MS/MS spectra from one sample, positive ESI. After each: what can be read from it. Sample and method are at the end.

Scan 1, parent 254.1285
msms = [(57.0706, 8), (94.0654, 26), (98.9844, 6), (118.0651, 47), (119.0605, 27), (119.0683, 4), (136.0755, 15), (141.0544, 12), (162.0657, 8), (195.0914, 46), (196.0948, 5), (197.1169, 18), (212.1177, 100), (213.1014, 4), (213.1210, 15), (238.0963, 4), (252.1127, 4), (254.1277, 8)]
Likely formula C15H15N3O ([M+H]+, ion C15H16N3O+). Class: Benzene and substituted derivatives. Estimated probability 0.93. Observed at 3619 s.
Annotated peaks: 254.1277 = C15H16N3O+ precursor | 212.1177 = C13H14N3+ | 195.0914 = C13H11N2+ | 162.0657 = C8H8N3O+ | 136.0755 = C8H10NO+ | 119.0605 = C7H7N2+ | 118.0651 = C8H8N+ | 94.0654 = C6H8N+ | 57.0706 = C4H9+
Structure candidates for C15H15N3O [M+H]+, most likely first: N-(N,N'-diphenylcarbamimidoyl)acetamide, CC(=O)NC(=Nc1ccccc1)Nc1ccccc1 (0.14) | CC(=O)N(C(N)=Nc1ccccc1)c1ccccc1 (in silico) (0.04) | none of these (0.82)

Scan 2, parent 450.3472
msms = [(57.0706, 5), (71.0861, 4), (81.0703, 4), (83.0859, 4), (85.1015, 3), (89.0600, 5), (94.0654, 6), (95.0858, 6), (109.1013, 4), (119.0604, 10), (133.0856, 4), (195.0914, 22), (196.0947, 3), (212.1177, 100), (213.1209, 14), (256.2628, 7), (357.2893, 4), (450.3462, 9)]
Likely formula C29H43N3O ([M+H]+, ion C29H44N3O+). Estimated probability 0.93. Observed at 3621 s.
Annotated peaks: 450.3462 = C29H44N3O+ precursor | 256.2628 = C16H34NO+ | 212.1177 = C13H14N3+ | 195.0914 = C13H11N2+ | 119.0604 = C7H7N2+ | 95.0858 = C7H11+ | 94.0654 = C6H8N+ | 81.0703 = C6H9+ | 57.0706 = C4H9+
Structure candidates for C29H43N3O [M+H]+, most likely first: CCCCCCCCCCCCCCCC(=O)NC(=Nc1ccccc1)Nc1ccccc1 (in silico) (0.22) | none of these (0.78)

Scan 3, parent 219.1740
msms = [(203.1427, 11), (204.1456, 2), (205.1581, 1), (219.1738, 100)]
Composition C15H23O+; not identified further. Possibly formed in the source. Estimated probability 0.99. Observed at 3622 s.
Annotated peaks: 219.1738 = C15H23O+ precursor | 205.1581 = C14H21O+ | 203.1427 = C14H19O+

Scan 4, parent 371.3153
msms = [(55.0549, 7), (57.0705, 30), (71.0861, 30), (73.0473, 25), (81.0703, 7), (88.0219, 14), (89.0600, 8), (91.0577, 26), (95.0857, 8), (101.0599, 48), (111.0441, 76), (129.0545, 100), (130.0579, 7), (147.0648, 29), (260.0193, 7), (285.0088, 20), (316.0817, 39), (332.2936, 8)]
Composition C22H43O4+; not identified further. Estimated probability 1.00. Observed at 3624 s.
Annotated peaks: 147.0648 = C6H11O4+ | 129.0545 = C6H9O3+ | 111.0441 = C6H7O2+ | 101.0599 = C5H9O2+ | 95.0857 = C7H11+ | 81.0703 = C6H9+ | 71.0861 = C5H11+ | 57.0705 = C4H9+ | 55.0549 = C4H7+

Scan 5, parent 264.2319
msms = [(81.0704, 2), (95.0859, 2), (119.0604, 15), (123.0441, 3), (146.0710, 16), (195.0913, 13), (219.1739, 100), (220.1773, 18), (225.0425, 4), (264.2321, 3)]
Composition C17H30NO+; not identified further. Class: Benzene and substituted derivatives. Estimated probability 0.92. Observed at 3626 s.
Annotated peaks: 264.2321 = C17H30NO+ precursor | 219.1739 = C15H23O+

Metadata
Source: Nelumbo nucifera
Acquired on: Q Exactive
Study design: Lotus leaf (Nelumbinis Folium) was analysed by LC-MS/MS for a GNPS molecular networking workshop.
Material: leaf
Method: Q Exactive
Study: Workshop molecular network
MassIVE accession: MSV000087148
